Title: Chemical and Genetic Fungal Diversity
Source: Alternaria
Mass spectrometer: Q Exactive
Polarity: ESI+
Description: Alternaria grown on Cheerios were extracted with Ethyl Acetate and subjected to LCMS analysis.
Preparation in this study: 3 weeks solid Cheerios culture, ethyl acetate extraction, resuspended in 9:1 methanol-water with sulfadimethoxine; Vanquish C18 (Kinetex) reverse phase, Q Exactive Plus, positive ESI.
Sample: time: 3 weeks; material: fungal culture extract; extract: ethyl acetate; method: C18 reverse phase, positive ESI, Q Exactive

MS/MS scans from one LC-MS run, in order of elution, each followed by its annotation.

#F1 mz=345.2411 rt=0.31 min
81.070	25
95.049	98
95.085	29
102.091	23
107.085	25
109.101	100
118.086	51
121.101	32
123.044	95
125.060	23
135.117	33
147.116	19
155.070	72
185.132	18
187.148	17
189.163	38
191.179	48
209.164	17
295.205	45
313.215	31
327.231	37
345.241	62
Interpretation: Composition C22H33O3+; not identified further. Class: Prenol lipids. Estimated probability 1.00.
Peaks: 81.070 C6H9+ | 95.049 C6H7O+ | 95.085 C7H11+ | 107.085 C8H11+ | 109.101 C8H13+ | 121.101 C9H13+ | 123.044 C7H7O2+ | 125.060 C7H9O2+ | 135.117 C10H15+ | 147.116 C11H15+ | 155.070 C8H11O3+ | 185.132 C14H17+ | 187.148 C14H19+ | 189.163 C14H21+ | 191.179 C14H23+ | 295.205 C21H27O+ (CH6O2 lost) | 313.215 C21H29O2+ (CH4O lost) | 327.231 C22H31O2+ (H2O lost) | 345.241 C22H33O3+ precursor
Chance of each structure for C22H32O3 [M+H]+: Tricycloalternarene 5b, COC1CCC2=C(CC3C(C(C)=CCC=C(C)C)CCC3(C)O2)C1=O (9%) | Tricycloalternarene 5a, COC1CCC(=O)C2=C1OC1(C)CCC(C(C)=CCC=C(C)C)C1C2 (6%) | none of these (85%)

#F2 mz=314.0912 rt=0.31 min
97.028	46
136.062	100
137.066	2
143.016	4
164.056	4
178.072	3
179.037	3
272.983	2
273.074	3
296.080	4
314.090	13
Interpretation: Level 3: C11H15N5O4S | [M+H]+ | 5'-Deoxy-5'-(methylsulfinyl)adenosine or isomer | S(C)(=O)CC1OC(n2cnc3c(N)ncnc32)C(O)C1O.
Peaks: 97.028 C5H5O2+ | 136.062 C5H6N5+ | 143.016 C6H7O2S+ | 164.056 C6H6N5O+ | 178.072 C7H8N5O+ | 314.090 C11H16N5O4S+ precursor

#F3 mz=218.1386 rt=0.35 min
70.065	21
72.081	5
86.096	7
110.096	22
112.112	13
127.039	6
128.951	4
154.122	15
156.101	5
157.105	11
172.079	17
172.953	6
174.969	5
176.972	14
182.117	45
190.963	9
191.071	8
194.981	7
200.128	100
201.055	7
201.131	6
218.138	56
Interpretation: Composition C10H20NO4+; not identified further. Estimated probability 0.99.
Peaks: 70.065 C4H8N+ | 72.081 C4H10N+ | 86.096 C5H12N+ | 110.096 C7H12N+ | 112.112 C7H14N+ | 154.122 C9H16NO+ (CH2O2 + H2O lost) | 156.101 C8H14NO2+ (C2H6O2 lost) | 182.117 C10H16NO2+ (2 H2O lost) | 200.128 C10H18NO3+ (H2O lost) | 218.138 C10H20NO4+ precursor

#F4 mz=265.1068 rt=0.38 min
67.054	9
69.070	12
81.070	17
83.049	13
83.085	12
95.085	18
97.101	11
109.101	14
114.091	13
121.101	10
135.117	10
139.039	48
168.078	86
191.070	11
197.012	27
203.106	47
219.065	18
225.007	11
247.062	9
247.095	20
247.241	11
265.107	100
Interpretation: Composition C14H17O5+; not identified further. Estimated probability 0.99.
Peaks: 67.054 C5H7+ | 69.070 C5H9+ | 81.070 C6H9+ | 83.049 C5H7O+ | 83.085 C6H11+ | 95.085 C7H11+ | 97.101 C7H13+ | 109.101 C8H13+ | 121.101 C9H13+ | 135.117 C10H15+ | 139.039 C7H7O3+ | 168.078 C9H12O3+• | 191.070 C11H11O3+ (C3H6O2 lost) | 203.106 C13H15O2+ (CH2O3 lost) | 219.065 C12H11O4+ (C2H6O lost) | 247.095 C14H15O4+ (H2O lost) | 265.107 C14H17O5+ precursor

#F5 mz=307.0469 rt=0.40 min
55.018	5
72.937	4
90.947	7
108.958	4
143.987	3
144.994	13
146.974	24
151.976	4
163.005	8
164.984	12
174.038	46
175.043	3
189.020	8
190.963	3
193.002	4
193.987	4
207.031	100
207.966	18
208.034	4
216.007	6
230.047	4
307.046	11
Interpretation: Unassigned.

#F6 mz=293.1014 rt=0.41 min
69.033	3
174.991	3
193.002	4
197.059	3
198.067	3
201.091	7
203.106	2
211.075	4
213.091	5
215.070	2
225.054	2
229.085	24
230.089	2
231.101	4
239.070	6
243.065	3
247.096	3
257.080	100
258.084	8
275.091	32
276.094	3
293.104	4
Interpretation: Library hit: Altenuene; C15H16O6; [M+H]+; COc1cc(O)c2c(c1)C1=CC(O)C(O)CC1(C)OC2=O.
Peaks: 69.033 C4H5O+ | 197.059 C13H9O2+ (C2H8O4 lost) | 201.091 C13H13O2+ (C2H4O4 lost) | 203.106 C13H15O2+ (C2H2O4 lost) | 211.075 C14H11O2+ (CH6O4 lost) | 213.091 C14H13O2+ (CH4O4 lost) | 215.070 C13H11O3+ (C2H6O3 lost) | 225.054 C14H9O3+ (CH8O3 lost) | 229.085 C14H13O3+ (CH2O2 + H2O lost) | 231.101 C14H15O3+ (CH2O3 lost) | 239.070 C15H11O3+ (3 H2O lost) | 257.080 C15H13O4+ (2 H2O lost) | 275.091 C15H15O5+ (H2O lost) | 293.104 C15H17O6+ precursor

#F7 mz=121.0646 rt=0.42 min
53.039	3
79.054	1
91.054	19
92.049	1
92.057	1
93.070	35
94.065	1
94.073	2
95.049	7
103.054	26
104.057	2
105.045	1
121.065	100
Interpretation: Composition C8H9O+; not identified further. Estimated probability 1.00.
Peaks: 53.039 C4H5+ (C4H4O lost) | 91.054 C7H7+ (CH2O lost) | 93.070 C7H9+ (CO lost) | 95.049 C6H7O+ (C2H2 lost) | 103.054 C8H7+ (H2O lost) | 121.065 C8H9O+ precursor

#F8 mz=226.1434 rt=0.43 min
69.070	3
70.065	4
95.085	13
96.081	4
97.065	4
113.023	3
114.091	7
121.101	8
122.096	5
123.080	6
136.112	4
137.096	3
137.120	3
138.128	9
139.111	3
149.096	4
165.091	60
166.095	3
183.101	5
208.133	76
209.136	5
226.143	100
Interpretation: Composition C12H20NO3+; not identified further. Estimated probability 0.99.
Peaks: 69.070 C5H9+ | 70.065 C4H8N+ | 95.085 C7H11+ | 96.081 C6H10N+ | 97.065 C6H9O+ | 114.091 C6H12NO+ | 121.101 C9H13+ | 122.096 C8H12N+ | 123.080 C8H11O+ | 136.112 C9H14N+ (C3H6O3 lost) | 138.128 C9H16N+ (C3H4O3 lost) | 149.096 C10H13O+ (C2H7NO2 lost) | 165.091 C10H13O2+ (C2H7NO lost) | 183.101 C10H15O3+ (C2H5N lost) | 208.133 C12H18NO2+ (H2O lost) | 226.143 C12H20NO3+ precursor

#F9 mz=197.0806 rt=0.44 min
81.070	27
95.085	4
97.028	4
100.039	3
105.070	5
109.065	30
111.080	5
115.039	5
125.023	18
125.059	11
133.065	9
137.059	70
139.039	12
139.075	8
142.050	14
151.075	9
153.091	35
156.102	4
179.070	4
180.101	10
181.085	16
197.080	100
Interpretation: Composition C10H13O4+; not identified further. Estimated probability 1.00.
Peaks: 81.070 C6H9+ | 95.085 C7H11+ | 97.028 C5H5O2+ | 105.070 C8H9+ (C2H4O4 lost) | 109.065 C7H9O+ (C3H4O3 lost) | 111.080 C7H11O+ (C3H2O3 lost) | 115.039 C5H7O3+ (C5H6O lost) | 125.023 C6H5O3+ (C4H8O lost) | 125.059 C7H9O2+ (C3H4O2 lost) | 133.065 C9H9O+ (CH2O2 + H2O lost) | 137.059 C8H9O2+ (C2H4O2 lost) | 139.039 C7H7O3+ (C3H6O lost) | 139.075 C8H11O2+ (C2H2O2 lost) | 151.075 C9H11O2+ (CH2O2 lost) | 153.091 C9H13O2+ (CO2 lost) | 179.070 C10H11O3+ (H2O lost) | 197.080 C10H13O4+ precursor

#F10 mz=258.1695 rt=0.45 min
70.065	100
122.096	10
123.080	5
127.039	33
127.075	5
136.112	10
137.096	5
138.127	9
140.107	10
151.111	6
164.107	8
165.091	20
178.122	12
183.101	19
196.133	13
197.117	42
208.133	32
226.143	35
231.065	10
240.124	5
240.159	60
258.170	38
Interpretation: Composition C13H24NO4+; not identified further. Estimated probability 0.95.
Peaks: 70.065 C4H8N+ | 122.096 C8H12N+ | 123.080 C8H11O+ | 127.039 C6H7O3+ | 127.075 C7H11O2+ | 136.112 C9H14N+ | 137.096 C9H13O+ | 138.127 C9H16N+ | 140.107 C8H14NO+ | 151.111 C10H15O+ | 164.107 C10H14NO+ (C3H10O3 lost) | 165.091 C10H13O2+ (C3H11NO2 lost) | 178.122 C11H16NO+ (C2H8O3 lost) | 183.101 C10H15O3+ (C3H9NO lost) | 196.133 C11H18NO2+ (C2H6O2 lost) | 197.117 C11H17O3+ (C2H7NO lost) | 208.133 C12H18NO2+ (CH6O2 lost) | 226.143 C12H20NO3+ (CH4O lost) | 240.159 C13H22NO3+ (H2O lost) | 258.170 C13H24NO4+ precursor

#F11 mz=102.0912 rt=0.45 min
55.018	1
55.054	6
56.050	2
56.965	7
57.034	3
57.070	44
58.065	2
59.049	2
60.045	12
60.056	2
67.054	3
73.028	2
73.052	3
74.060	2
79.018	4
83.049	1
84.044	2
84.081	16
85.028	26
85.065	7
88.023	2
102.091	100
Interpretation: Composition C5H12NO+; not identified further. Estimated probability 1.00.
Peaks: 55.054 C4H7+ (CH5NO lost) | 56.050 C3H6N+ (C2H6O lost) | 57.034 C3H5O+ (C2H7N lost) | 57.070 C4H9+ (CH3NO lost) | 58.065 C3H8N+ (C2H4O lost) | 59.049 C3H7O+ (C2H5N lost) | 60.045 C2H6NO+ (C3H6 lost) | 67.054 C5H7+ (H2O + NH3 lost) | 84.081 C5H10N+ (H2O lost) | 85.065 C5H9O+ (NH3 lost) | 102.091 C5H12NO+ precursor

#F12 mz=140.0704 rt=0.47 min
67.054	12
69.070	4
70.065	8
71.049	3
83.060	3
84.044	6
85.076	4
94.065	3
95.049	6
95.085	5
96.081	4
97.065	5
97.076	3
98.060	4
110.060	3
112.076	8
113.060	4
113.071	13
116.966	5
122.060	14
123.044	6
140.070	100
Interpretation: Composition C7H10NO2+; not identified further. Estimated probability 0.97.
Peaks: 67.054 C5H7+ (C2H3NO2 lost) | 69.070 C5H9+ (C2HNO2 lost) | 70.065 C4H8N+ (C3H2O2 lost) | 71.049 C4H7O+ (C3H3NO lost) | 84.044 C4H6NO+ (C3H4O lost) | 94.065 C6H8N+ (CH2O2 lost) | 95.049 C6H7O+ (CH3NO lost) | 96.081 C6H10N+ (CO2 lost) | 97.065 C6H9O+ (HNCO lost) | 98.060 C5H8NO+ (C2H2O lost) | 110.060 C6H8NO+ (CH2O lost) | 112.076 C6H10NO+ (CO lost) | 113.060 C6H9O2+ (HCN lost) | 122.060 C7H8NO+ (H2O lost) | 123.044 C7H7O2+ (NH3 lost) | 140.070 C7H10NO2+ precursor

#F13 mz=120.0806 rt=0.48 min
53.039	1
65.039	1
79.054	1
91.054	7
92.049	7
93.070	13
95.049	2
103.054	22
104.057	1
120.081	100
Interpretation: Composition C8H10N+; not identified further. Estimated probability 1.00.
Peaks: 65.039 C5H5+ (C3H5N lost) | 79.054 C6H7+ (C2H3N lost) | 91.054 C7H7+ (CH3N lost) | 92.049 C6H6N+ (C2H4 lost) | 93.070 C7H9+ (HCN lost) | 103.054 C8H7+ (NH3 lost) | 120.081 C8H10N+ precursor

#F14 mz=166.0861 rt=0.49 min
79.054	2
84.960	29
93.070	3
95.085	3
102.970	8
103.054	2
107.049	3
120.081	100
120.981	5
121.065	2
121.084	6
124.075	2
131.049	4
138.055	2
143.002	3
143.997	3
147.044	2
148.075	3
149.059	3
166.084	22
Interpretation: Composition C9H12NO2+; not identified further. Estimated probability 1.00.
Peaks: 120.081 C8H10N+ (CH2O2 lost) | 166.084 C9H12NO2+ precursor

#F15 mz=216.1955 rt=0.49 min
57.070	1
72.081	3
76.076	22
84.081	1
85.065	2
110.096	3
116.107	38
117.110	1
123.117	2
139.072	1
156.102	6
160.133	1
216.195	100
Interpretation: C12H26NO2+; most likely C12H25NO2 as [M+H]+. No structure assigned. Estimated probability 0.98.
Peaks: 72.081 C4H10N+ | 76.076 C3H10NO+ | 85.065 C5H9O+ | 110.096 C7H12N+ | 116.107 C6H14NO+ | 123.117 C9H15+ (C3H11NO2 lost) | 216.195 C12H26NO2+ precursor
Chance of each structure for C12H25NO2 [M+H]+: 1-(2-hydroxypropyl)-2,2,6,6-tetramethylpiperidin-4-ol, CC(O)CN1C(C)(C)CC(O)CC1(C)C (30%) | 1-(3-hydroxypropyl)-2,2,6,6-tetramethylpiperidin-4-ol, CC1(C)CC(O)CC(C)(C)N1CCCO (in silico) (8%) | 1-(2-methoxyethyl)-2,2,6,6-tetramethylpiperidin-4-ol, COCCN1C(C)(C)CC(O)CC1(C)C (4%) | none of these (58%)

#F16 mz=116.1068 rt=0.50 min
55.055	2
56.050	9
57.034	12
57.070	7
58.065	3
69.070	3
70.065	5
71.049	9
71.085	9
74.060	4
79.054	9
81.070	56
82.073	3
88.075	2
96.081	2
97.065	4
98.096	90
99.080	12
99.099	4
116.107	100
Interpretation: Composition C6H14NO+; not identified further. Estimated probability 1.00.
Peaks: 56.050 C3H6N+ (C3H8O lost) | 57.034 C3H5O+ (C3H9N lost) | 57.070 C4H9+ (C2H5NO lost) | 70.065 C4H8N+ (C2H6O lost) | 71.049 C4H7O+ (C2H7N lost) | 71.085 C5H11+ (CH3NO lost) | 81.070 C6H9+ (H2O + NH3 lost) | 98.096 C6H12N+ (H2O lost) | 99.080 C6H11O+ (NH3 lost) | 116.107 C6H14NO+ precursor

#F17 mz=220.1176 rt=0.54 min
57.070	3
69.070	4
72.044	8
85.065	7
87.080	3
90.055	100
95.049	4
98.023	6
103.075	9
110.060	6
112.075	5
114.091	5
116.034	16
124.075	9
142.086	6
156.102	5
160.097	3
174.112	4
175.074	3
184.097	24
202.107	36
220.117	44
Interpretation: Neutral formula C9H17NO5 ([M+H]+); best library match pantothenic acid, SMILES CC(C)(CO)C(O)C(=O)NCCC(=O)O.
Peaks: 57.070 C4H9+ | 69.070 C5H9+ | 72.044 C3H6NO+ | 85.065 C5H9O+ | 87.080 C5H11O+ | 90.055 C3H8NO2+ | 95.049 C6H7O+ | 98.023 C4H4NO2+ | 103.075 C5H11O2+ | 116.034 C4H6NO3+ | 124.075 C7H10NO+ (C2H8O4 lost) | 142.086 C7H12NO2+ (C2H6O3 lost) | 156.102 C8H14NO2+ (CH2O2 + H2O lost) | 160.097 C7H14NO3+ (C2H4O2 lost) | 174.112 C8H16NO3+ (CH2O2 lost) | 184.097 C9H14NO3+ (2 H2O lost) | 202.107 C9H16NO4+ (H2O lost) | 220.117 C9H18NO5+ precursor

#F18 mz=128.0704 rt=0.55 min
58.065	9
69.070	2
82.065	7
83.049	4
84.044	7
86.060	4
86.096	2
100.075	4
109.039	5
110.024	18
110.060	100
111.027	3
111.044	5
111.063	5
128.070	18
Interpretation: Composition C6H10NO2+; not identified further. Estimated probability 0.97.
Peaks: 58.065 C3H8N+ (C3H2O2 lost) | 82.065 C5H8N+ (CH2O2 lost) | 83.049 C5H7O+ (CH3NO lost) | 84.044 C4H6NO+ (C2H4O lost) | 86.060 C4H8NO+ (C2H2O lost) | 100.075 C5H10NO+ (CO lost) | 110.060 C6H8NO+ (H2O lost) | 111.044 C6H7O2+ (NH3 lost) | 128.070 C6H10NO2+ precursor

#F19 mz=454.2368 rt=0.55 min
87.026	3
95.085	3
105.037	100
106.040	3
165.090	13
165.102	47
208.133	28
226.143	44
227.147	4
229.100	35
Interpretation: No annotation.

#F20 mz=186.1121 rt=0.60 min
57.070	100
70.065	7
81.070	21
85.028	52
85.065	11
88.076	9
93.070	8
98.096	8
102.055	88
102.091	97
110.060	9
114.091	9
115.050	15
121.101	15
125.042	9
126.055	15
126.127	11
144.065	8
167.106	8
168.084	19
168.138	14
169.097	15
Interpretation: Composition C9H16NO3+; not identified further. Estimated probability 0.99.
Peaks: 57.070 C4H9+ | 70.065 C4H8N+ | 81.070 C6H9+ | 85.028 C4H5O2+ | 85.065 C5H9O+ | 88.076 C4H10NO+ (C5H6O2 lost) | 93.070 C7H9+ (C2H7NO3 lost) | 98.096 C6H12N+ (C3H4O3 lost) | 102.055 C4H8NO2+ (C5H8O lost) | 102.091 C5H12NO+ (C4H4O2 lost) | 110.060 C6H8NO+ (C3H8O2 lost) | 114.091 C6H12NO+ (C3H4O2 lost) | 126.055 C6H8NO2+ (C3H8O lost) | 144.065 C6H10NO3+ (C3H6 lost)

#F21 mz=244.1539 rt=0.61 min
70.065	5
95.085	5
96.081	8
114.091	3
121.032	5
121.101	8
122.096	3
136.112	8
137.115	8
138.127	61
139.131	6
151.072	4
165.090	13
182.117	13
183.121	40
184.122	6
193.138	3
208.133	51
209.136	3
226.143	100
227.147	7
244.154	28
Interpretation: Composition C12H22NO4+; not identified further. Estimated probability 1.00.
Peaks: 70.065 C4H8N+ | 95.085 C7H11+ | 96.081 C6H10N+ | 121.101 C9H13+ | 136.112 C9H14N+ | 138.127 C9H16N+ | 165.090 C10H13O2+ (C2H9NO2 lost) | 182.117 C10H16NO2+ (C2H6O2 lost) | 208.133 C12H18NO2+ (2 H2O lost) | 226.143 C12H20NO3+ (H2O lost) | 244.154 C12H22NO4+ precursor

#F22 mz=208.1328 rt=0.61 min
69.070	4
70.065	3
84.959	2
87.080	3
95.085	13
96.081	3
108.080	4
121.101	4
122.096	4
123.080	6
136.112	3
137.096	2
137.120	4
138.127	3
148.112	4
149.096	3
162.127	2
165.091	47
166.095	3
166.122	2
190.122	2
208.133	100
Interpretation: Composition C12H18NO2+; not identified further. Estimated probability 0.98. Co-elutes with F19, which gives this ion as a fragment: possibly formed in the source.
Peaks: 69.070 C5H9+ | 70.065 C4H8N+ | 87.080 C5H11O+ | 95.085 C7H11+ | 96.081 C6H10N+ | 108.080 C7H10N+ | 121.101 C9H13+ (C3H5NO2 lost) | 122.096 C8H12N+ (C4H6O2 lost) | 123.080 C8H11O+ (C4H7NO lost) | 136.112 C9H14N+ (C3H4O2 lost) | 137.096 C9H13O+ (C3H5NO lost) | 138.127 C9H16N+ (C3H2O2 lost) | 148.112 C10H14N+ (C2H4O2 lost) | 149.096 C10H13O+ (C2H5NO lost) | 165.091 C10H13O2+ (C2H5N lost) | 166.122 C10H16NO+ (C2H2O lost) | 190.122 C12H16NO+ (H2O lost) | 208.133 C12H18NO2+ precursor

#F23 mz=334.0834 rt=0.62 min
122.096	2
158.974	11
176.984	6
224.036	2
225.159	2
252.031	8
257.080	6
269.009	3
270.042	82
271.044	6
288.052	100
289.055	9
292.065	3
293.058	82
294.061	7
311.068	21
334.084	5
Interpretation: Unknown.

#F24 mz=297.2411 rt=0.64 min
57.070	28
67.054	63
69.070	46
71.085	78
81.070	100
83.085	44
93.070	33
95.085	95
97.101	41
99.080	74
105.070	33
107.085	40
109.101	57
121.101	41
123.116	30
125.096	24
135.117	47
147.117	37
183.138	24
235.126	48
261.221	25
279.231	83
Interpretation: Composition C18H33O3+; not identified further. Estimated probability 1.00.
Peaks: 57.070 C4H9+ | 67.054 C5H7+ | 69.070 C5H9+ | 71.085 C5H11+ | 81.070 C6H9+ | 83.085 C6H11+ | 93.070 C7H9+ | 95.085 C7H11+ | 97.101 C7H13+ | 99.080 C6H11O+ | 105.070 C8H9+ | 107.085 C8H11+ | 109.101 C8H13+ | 121.101 C9H13+ | 123.116 C9H15+ | 125.096 C8H13O+ | 135.117 C10H15+ | 147.117 C11H15+ | 183.138 C11H19O2+ | 261.221 C18H29O+ (2 H2O lost) | 279.231 C18H31O2+ (H2O lost)

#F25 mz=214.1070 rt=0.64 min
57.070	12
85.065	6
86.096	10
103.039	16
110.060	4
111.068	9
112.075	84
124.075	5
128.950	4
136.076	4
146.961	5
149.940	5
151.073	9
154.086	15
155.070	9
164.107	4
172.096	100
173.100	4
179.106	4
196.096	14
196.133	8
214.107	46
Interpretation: C10H16NO4+; most likely C10H15NO4 as [M+H]+. No structure assigned. Estimated probability 0.91.
Peaks: 57.070 C4H9+ | 85.065 C5H9O+ | 86.096 C5H12N+ | 103.039 C4H7O3+ | 112.075 C6H10NO+ | 124.075 C7H10NO+ (C3H6O3 lost) | 154.086 C8H12NO2+ (C2H4O2 lost) | 155.070 C8H11O3+ (C2H5NO lost) | 172.096 C8H14NO3+ (C2H2O lost) | 196.096 C10H14NO3+ (H2O lost) | 214.107 C10H16NO4+ precursor
